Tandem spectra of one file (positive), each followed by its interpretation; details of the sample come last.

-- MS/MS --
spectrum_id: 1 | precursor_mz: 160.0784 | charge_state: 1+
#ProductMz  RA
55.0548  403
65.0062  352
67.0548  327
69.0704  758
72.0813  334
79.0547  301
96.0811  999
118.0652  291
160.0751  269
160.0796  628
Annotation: Ion C7H14NOS+, likely [M+H]+ of C7H13NOS; structure open. (p = 0.94). Eluted at 5.6 min.
Peak formulas, by exact mass: m/z 55.0548 C4H7+ | m/z 65.0062 CH5OS+ | m/z 67.0548 C5H7+ | m/z 69.0704 C5H9+ | m/z 72.0813 C4H10N+ | m/z 79.0547 C6H7+ | m/z 96.0811 C6H10N+ | m/z 160.0796 precursor
Possible structures for C7H13NOS [M+H]+ (probability): 6-methylsulfinylhexanenitrile, C[S+]([O-])CCCCCC#N: 0.59 | not listed: 0.41

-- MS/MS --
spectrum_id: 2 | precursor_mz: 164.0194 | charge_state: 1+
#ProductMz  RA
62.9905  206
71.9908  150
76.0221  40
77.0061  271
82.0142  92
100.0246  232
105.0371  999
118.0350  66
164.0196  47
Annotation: Ion C5H10NOS2+, likely [M+H]+ of C5H9NOS2; structure open. (p = 0.98). Eluted at 7.2 min.
Peak formulas, by exact mass: m/z 62.9905 CH3OS+ | m/z 71.9908 C2H2NS+ | m/z 76.0221 C2H6NS+ | m/z 77.0061 C2H5OS+ | m/z 105.0371 C4H9OS+ | m/z 164.0196 precursor
Possible structures for C5H9NOS2 [M+H]+ (probability): Iberin, C[S+]([O-])CCCN=C=S: 0.61 | not listed: 0.39

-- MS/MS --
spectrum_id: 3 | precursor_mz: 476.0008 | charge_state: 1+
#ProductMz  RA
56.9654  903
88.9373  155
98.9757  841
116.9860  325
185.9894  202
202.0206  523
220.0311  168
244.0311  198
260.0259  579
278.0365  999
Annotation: No annotation. Eluted at 3.9 min.

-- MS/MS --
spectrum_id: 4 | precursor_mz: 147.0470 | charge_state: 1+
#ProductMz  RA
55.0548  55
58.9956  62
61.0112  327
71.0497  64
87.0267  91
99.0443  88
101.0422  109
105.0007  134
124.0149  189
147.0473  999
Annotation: Composition C6H11O2S+; not identified further. (p = 0.98). Eluted at 4.3 min.
Peak formulas, by exact mass: m/z 55.0548 C4H7+ | m/z 58.9956 C2H3S+ | m/z 61.0112 C2H5S+ | m/z 71.0497 C4H7O+ | m/z 87.0267 C4H7S+ | m/z 99.0443 C5H7O2+ | m/z 101.0422 C5H9S+ | m/z 105.0007 C3H5O2S+ | m/z 147.0473 precursor

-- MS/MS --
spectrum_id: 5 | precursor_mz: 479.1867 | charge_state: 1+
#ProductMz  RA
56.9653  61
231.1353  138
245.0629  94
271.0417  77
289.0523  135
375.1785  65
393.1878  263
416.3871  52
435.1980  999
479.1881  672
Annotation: Ion C22H32NaO10+, likely [M+Na]+ of C22H32O10; structure open. (p = 0.95). Eluted at 8.2 min.
Peak formulas, by exact mass: m/z 231.1353 C13H20NaO2+ | m/z 245.0629 C8H14NaO7+ | m/z 271.0417 C9H12NaO8+ | m/z 289.0523 C9H14NaO9+ | m/z 375.1785 C19H28NaO6+ | m/z 393.1878 C19H30NaO7+ | m/z 435.1980 C21H32NaO8+ | m/z 479.1881 precursor
Possible structures for C22H32O10 [M+Na]+ (probability): CC1=CC(=O)CC(C)(C)C1C=CC(C)OC1OC(COC(=O)CC(=O)O)C(O)C(O)C1O (in silico): 0.16 | not listed: 0.84

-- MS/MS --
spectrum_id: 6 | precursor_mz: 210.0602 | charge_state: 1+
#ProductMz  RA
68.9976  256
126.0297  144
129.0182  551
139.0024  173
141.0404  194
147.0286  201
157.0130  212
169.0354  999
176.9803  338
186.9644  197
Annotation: Composition C6H12NO7+; not identified further. (p = 1.00). Eluted at 4.2 min.
Peak formulas, by exact mass: m/z 68.9976 C3HO2+ | m/z 129.0182 C5H5O4+ | m/z 141.0404 C3H9O6+ | m/z 147.0286 C5H7O5+ | m/z 157.0130 C6H5O5+ | m/z 169.0354 C4H9O7+

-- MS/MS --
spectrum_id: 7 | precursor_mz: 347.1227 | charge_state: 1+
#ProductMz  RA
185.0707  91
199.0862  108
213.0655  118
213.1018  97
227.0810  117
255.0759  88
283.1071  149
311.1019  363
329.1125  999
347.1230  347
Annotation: Ion C17H19N2O6+, likely [M+H]+ of C17H18N2O6; structure open. (p = 0.89). Eluted at 7.2 min.
Peak formulas, by exact mass: m/z 185.0707 C11H9N2O+ | m/z 199.0862 C12H11N2O+ | m/z 213.0655 C12H9N2O2+ | m/z 213.1018 C13H13N2O+ | m/z 227.0810 C13H11N2O2+ | m/z 255.0759 C14H11N2O3+ | m/z 283.1071 C16H15N2O3+ | m/z 311.1019 C17H15N2O4+ | m/z 329.1125 C17H17N2O5+ | m/z 347.1230 precursor

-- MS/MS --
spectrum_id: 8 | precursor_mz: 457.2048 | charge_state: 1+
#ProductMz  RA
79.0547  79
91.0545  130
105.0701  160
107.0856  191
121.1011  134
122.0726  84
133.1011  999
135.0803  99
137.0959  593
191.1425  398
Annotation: Composition C22H33O10+; not identified further. Likely class: Fatty Acyls. (p = 0.98). Eluted at 8.2 min.
Peak formulas, by exact mass: m/z 79.0547 C6H7+ | m/z 91.0545 C7H7+ | m/z 105.0701 C8H9+ | m/z 107.0856 C8H11+ | m/z 121.1011 C9H13+ | m/z 133.1011 C10H13+ | m/z 135.0803 C9H11O+ | m/z 137.0959 C9H13O+ | m/z 191.1425 C13H19O+

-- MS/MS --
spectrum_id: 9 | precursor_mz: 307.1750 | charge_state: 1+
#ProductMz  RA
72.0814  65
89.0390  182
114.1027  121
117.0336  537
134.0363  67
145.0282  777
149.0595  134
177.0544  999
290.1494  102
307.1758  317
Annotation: Level 3: C15H22N4O3 | [M+H]+ | Feruloyl agmatine or isomer | COc1cc(C=CC(=O)NCCCCN=C(N)N)ccc1O. Eluted at 6.0 min.
Peak formulas, by exact mass: m/z 114.1027 C5H12N3+ | m/z 117.0336 C8H5O+ | m/z 145.0282 C9H5O2+ | m/z 149.0595 C9H9O2+ | m/z 177.0544 C10H9O3+ | m/z 290.1494 C15H20N3O3+ | m/z 307.1758 precursor

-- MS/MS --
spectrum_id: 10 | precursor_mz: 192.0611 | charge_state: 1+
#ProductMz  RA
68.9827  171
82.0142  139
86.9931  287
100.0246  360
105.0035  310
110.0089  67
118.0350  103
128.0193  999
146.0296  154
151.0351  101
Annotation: Unassigned. Eluted at 7.3 min.

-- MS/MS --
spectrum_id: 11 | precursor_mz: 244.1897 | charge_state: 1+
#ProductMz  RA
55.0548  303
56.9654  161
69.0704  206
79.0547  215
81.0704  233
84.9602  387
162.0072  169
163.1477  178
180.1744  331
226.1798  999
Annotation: Ion C13H26NO3+, likely [M+H]+ of C13H25NO3; structure open. Likely class: Fatty Acyls. (p = 0.93). Eluted at 9.9 min.
Peak formulas, by exact mass: m/z 55.0548 C4H7+ | m/z 69.0704 C5H9+ | m/z 79.0547 C6H7+ | m/z 81.0704 C6H9+ | m/z 163.1477 C12H19+ | m/z 180.1744 C12H22N+ | m/z 226.1798 C13H24NO2+
Possible structures for C13H25NO3 [M+H]+ (probability): 13-amino-13-oxotridecanoic acid, NC(=O)CCCCCCCCCCCC(=O)O (in silico): 0.21 | not listed: 0.79

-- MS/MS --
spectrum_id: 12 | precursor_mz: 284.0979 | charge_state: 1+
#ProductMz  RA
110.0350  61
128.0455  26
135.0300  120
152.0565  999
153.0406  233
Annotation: Ion C10H14N5O5+, likely [M+H]+ of C10H13N5O5; structure open. (p = 1.00). Eluted at 4.3 min.
Peak formulas, by exact mass: m/z 110.0350 C4H4N3O+ | m/z 152.0565 C5H6N5O+ | m/z 153.0406 C5H5N4O2+
Possible structures for C10H13N5O5 [M+H]+ (probability): Guanosine, Nc1nc2c(ncn2C2OC(CO)C(O)C2O)c(=O)[nH]1: 0.37 | not listed: 0.63

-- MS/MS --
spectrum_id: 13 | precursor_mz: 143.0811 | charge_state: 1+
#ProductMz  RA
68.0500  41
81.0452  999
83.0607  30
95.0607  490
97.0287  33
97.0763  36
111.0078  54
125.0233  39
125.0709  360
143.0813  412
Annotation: Level 3: related to the [M+H]+ ion of Histidinol, NC(CO)Cc1cnc[nH]1, with +O -HN (+0.9840 Da). 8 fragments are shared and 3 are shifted. So [M+H]+ of C6H10N2O2. Most simply NH replaced by O (such as amide to acid), position undetermined. Treat the relationship as a lead only. Eluted at 2.1 min.
Peak formulas, by exact mass: m/z 68.0500 C4H6N+ | m/z 81.0452 C4H5N2+ | m/z 83.0607 C4H7N2+ | m/z 95.0607 C5H7N2+ | m/z 97.0763 C5H9N2+ | m/z 125.0709 C6H9N2O+ | m/z 143.0813 precursor

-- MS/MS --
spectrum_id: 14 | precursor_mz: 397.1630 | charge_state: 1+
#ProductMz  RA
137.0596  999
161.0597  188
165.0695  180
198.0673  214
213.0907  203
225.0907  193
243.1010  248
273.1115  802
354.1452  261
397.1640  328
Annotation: Composition C23H25O6+; not identified further. (p = 0.98). Eluted at 7.0 min.
Peak formulas, by exact mass: m/z 137.0596 C8H9O2+ | m/z 161.0597 C10H9O2+ | m/z 165.0695 C13H9+ | m/z 198.0673 C13H10O2+• | m/z 213.0907 C14H13O2+ | m/z 225.0907 C15H13O2+ | m/z 243.1010 C15H15O3+ | m/z 273.1115 C16H17O4+ | m/z 354.1452 C21H22O5+• | m/z 397.1640 precursor

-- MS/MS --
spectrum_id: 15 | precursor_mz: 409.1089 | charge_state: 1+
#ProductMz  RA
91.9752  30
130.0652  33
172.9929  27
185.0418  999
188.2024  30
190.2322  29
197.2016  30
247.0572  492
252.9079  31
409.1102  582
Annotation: Ion C17H22NaO10+, likely [M+Na]+ of C17H22O10; structure open. (p = 0.96). Eluted at 6.3 min.
Peak formulas, by exact mass: m/z 185.0418 C6H10NaO5+ | m/z 247.0572 C11H12NaO5+ | m/z 409.1102 precursor

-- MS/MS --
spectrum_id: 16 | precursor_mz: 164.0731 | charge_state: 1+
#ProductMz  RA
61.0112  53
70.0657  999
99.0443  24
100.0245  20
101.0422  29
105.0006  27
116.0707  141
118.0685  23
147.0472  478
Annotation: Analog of Methionine (CSCCC(N)C(=O)O); mass difference +14.0157, +CH2. (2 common, 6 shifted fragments) Ion C6H14NO2S+, neutral C6H13NO2S. Most simply one more CH2 (methylated form or homolog), position undetermined. The formula is firmer than the structure. Eluted at 4.2 min.
Peak formulas, by exact mass: m/z 61.0112 C2H5S+ | m/z 70.0657 C4H8N+ | m/z 99.0443 C5H7O2+ | m/z 101.0422 C5H9S+ | m/z 116.0707 C5H10NO2+ | m/z 118.0685 C5H12NS+ | m/z 147.0472 C6H11O2S+

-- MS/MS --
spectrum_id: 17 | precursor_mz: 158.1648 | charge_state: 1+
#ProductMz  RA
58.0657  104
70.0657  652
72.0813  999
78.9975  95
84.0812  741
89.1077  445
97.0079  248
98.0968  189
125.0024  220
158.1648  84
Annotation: Ion C8H20N3+, likely [M+H]+ of C8H19N3; structure open. (p = 0.92). Eluted at 1.8 min.
Peak formulas, by exact mass: m/z 58.0657 C3H8N+ | m/z 70.0657 C4H8N+ | m/z 72.0813 C4H10N+ | m/z 84.0812 C5H10N+ | m/z 89.1077 C4H13N2+ | m/z 98.0968 C6H12N+ | m/z 158.1648 precursor
Possible structures for C8H19N3 [M+H]+ (probability): NCC=CCNCCCCN (in silico): 0.15 | CNCCCNCC=CCN (in silico): 0.03 | not listed: 0.82

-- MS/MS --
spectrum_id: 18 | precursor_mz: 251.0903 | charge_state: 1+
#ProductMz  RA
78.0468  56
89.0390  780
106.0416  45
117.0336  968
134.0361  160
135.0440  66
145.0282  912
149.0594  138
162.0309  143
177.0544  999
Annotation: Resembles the [M+H]+ spectrum of Ethyl caffeate (CCOC(=O)C=Cc1ccc(O)c(O)c1, m/z 209.0808); the precursor differs by +C2H2O. 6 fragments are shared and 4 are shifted. That gives C13H14O5 ([M+H]+). The scaffold is a hypothesis. Eluted at 6.8 min.
Peak formulas, by exact mass: m/z 89.0390 C7H5+ | m/z 117.0336 C8H5O+ | m/z 135.0440 C8H7O2+ | m/z 145.0282 C9H5O2+ | m/z 149.0594 C9H9O2+ | m/z 177.0544 C10H9O3+

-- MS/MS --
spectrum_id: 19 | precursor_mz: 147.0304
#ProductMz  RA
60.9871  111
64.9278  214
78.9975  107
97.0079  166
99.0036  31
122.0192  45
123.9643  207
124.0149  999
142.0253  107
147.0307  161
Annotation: Unassigned. Eluted at 11.0 min.

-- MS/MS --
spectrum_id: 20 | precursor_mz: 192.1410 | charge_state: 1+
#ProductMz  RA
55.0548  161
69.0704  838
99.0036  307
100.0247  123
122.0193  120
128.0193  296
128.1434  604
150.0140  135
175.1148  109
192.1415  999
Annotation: Ion C9H22NOS+, likely [M+H]+ of C9H21NOS; structure open. (p = 0.92). Eluted at 4.9 min.
Peak formulas, by exact mass: m/z 55.0548 C4H7+ | m/z 69.0704 C5H9+ | m/z 128.1434 C8H18N+ | m/z 175.1148 C9H19OS+ | m/z 192.1415 precursor
Possible structures for C9H21NOS [M+H]+ (probability): 8-aminooctyl-methyl-oxidosulfanium, C[S+]([O-])CCCCCCCCN: 0.56 | not listed: 0.44

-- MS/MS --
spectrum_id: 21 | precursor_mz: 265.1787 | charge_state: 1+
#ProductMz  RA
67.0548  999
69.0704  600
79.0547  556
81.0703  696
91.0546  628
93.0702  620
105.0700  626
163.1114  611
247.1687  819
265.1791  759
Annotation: Composition C16H25O3+; not identified further. (p = 1.00). Eluted at 11.9 min.
Peak formulas, by exact mass: m/z 67.0548 C5H7+ | m/z 69.0704 C5H9+ | m/z 79.0547 C6H7+ | m/z 81.0703 C6H9+ | m/z 91.0546 C7H7+ | m/z 93.0702 C7H9+ | m/z 105.0700 C8H9+ | m/z 163.1114 C11H15O+ | m/z 247.1687 C16H23O2+ | m/z 265.1791 precursor

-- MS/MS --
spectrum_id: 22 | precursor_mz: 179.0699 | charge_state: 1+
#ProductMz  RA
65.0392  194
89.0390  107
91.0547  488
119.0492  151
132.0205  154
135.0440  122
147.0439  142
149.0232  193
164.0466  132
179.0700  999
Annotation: Composition C10H11O3+; not identified further. (p = 1.00). Eluted at 7.6 min.
Peak formulas, by exact mass: m/z 65.0392 C5H5+ | m/z 89.0390 C7H5+ | m/z 91.0547 C7H7+ | m/z 119.0492 C8H7O+ | m/z 135.0440 C8H7O2+ | m/z 147.0439 C9H7O2+ | m/z 149.0232 C8H5O3+ | m/z 164.0466 C9H8O3+• | m/z 179.0700 precursor

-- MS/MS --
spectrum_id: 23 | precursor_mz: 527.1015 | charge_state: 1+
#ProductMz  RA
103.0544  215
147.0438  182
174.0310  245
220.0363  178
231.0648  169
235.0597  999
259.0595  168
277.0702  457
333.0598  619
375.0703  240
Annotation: Ion C22H23O15+; neutral C22H22O15, RDBE 12; structure open. Eluted at 7.6 min.
Peak formulas, by exact mass: m/z 103.0544 C8H7+ | m/z 147.0438 C9H7O2+ | m/z 174.0310 C10H6O3+• | m/z 220.0363 C11H8O5+• | m/z 231.0648 C13H11O4+ | m/z 235.0597 C12H11O5+ | m/z 259.0595 C14H11O5+ | m/z 277.0702 C14H13O6+ | m/z 333.0598 C16H13O8+ | m/z 375.0703 C18H15O9+

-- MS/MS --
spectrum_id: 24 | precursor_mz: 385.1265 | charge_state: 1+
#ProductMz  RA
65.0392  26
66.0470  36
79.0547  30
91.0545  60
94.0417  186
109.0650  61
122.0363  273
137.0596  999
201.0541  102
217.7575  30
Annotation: Tentative composition C21H21O7+. (p = 0.51). Eluted at 7.8 min.
Peak formulas, by exact mass: m/z 91.0545 C7H7+ | m/z 94.0417 C6H6O+• | m/z 109.0650 C7H9O+ | m/z 122.0363 C7H6O2+• | m/z 137.0596 C8H9O2+ | m/z 201.0541 C12H9O3+

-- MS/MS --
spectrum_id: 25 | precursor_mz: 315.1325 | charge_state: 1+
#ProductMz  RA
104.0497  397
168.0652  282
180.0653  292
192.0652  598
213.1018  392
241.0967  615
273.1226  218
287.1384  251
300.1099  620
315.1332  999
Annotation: Formula C17H18N2O4 ([M+H]+), rings plus double bonds: 10. No structure assigned. Eluted at 7.3 min.
Peak formulas, by exact mass: m/z 104.0497 C7H6N+ | m/z 168.0652 C8H10NO3+ | m/z 180.0653 C9H10NO3+ | m/z 192.0652 C10H10NO3+ | m/z 213.1018 C13H13N2O+ | m/z 241.0967 C14H13N2O2+ | m/z 273.1226 C15H17N2O3+ | m/z 287.1384 C16H19N2O3+ | m/z 300.1099 C16H16N2O4+• | m/z 315.1332 precursor

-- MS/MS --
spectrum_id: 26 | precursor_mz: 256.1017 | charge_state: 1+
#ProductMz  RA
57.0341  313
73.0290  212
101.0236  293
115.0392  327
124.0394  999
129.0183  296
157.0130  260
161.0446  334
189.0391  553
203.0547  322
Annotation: Composition C8H18NO8+; not identified further. (p = 1.00). Eluted at 3.2 min.
Peak formulas, by exact mass: m/z 57.0341 C3H5O+ | m/z 73.0290 C3H5O2+ | m/z 101.0236 C4H5O3+ | m/z 115.0392 C5H7O3+ | m/z 129.0183 C5H5O4+ | m/z 157.0130 C6H5O5+ | m/z 161.0446 C6H9O5+ | m/z 189.0391 C7H9O6+ | m/z 203.0547 C8H11O6+

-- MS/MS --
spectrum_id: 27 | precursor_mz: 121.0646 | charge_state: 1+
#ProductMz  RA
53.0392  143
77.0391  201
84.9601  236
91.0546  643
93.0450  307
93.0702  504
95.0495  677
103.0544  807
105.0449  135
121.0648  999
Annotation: Composition C8H9O+; not identified further. (p = 1.00). Eluted at 4.2 min.
Peak formulas, by exact mass: m/z 53.0392 C4H5+ | m/z 77.0391 C6H5+ | m/z 91.0546 C7H7+ | m/z 93.0702 C7H9+ | m/z 95.0495 C6H7O+ | m/z 103.0544 C8H7+ | m/z 121.0648 precursor

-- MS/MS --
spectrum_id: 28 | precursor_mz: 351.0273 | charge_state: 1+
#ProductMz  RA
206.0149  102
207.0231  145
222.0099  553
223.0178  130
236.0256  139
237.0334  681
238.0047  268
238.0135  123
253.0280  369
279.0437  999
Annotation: Level 4: C14H11N2O7S+. Eluted at 6.9 min.
Peak formulas, by exact mass: m/z 206.0149 C9H6N2O2S+• | m/z 207.0231 C9H7N2O2S+ | m/z 222.0099 C9H6N2O3S+• | m/z 223.0178 C9H7N2O3S+ | m/z 236.0256 C10H8N2O3S+• | m/z 237.0334 C10H9N2O3S+ | m/z 238.0047 C9H6N2O4S+• | m/z 253.0280 C10H9N2O4S+ | m/z 279.0437 C12H11N2O4S+

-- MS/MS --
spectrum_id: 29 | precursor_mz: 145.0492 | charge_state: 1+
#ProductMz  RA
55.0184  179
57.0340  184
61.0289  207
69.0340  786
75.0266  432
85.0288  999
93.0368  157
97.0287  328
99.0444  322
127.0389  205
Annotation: Composition C6H9O4+; not identified further. (p = 1.00). Eluted at 2.1 min.
Peak formulas, by exact mass: m/z 55.0184 C3H3O+ | m/z 57.0340 C3H5O+ | m/z 61.0289 C2H5O2+ | m/z 69.0340 C4H5O+ | m/z 85.0288 C4H5O2+ | m/z 97.0287 C5H5O2+ | m/z 99.0444 C5H7O2+ | m/z 127.0389 C6H7O3+

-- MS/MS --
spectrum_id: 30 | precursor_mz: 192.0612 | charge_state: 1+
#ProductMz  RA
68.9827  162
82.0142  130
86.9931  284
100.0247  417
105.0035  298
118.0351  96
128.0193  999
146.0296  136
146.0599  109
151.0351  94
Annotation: No annotation. Eluted at 7.1 min.

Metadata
Organism or sample type: Arabidopsis thaliana
Acquired on: Q Exactive
Setting: ambient light
Extract: methanol-water (1:1)
Material: leaves
Time: 1 h after wounding
Treatment: wounding
Method: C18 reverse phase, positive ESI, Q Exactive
Genotype: wild type (Col)
Data set: Athaliana WT mutant 0-6h positive mode
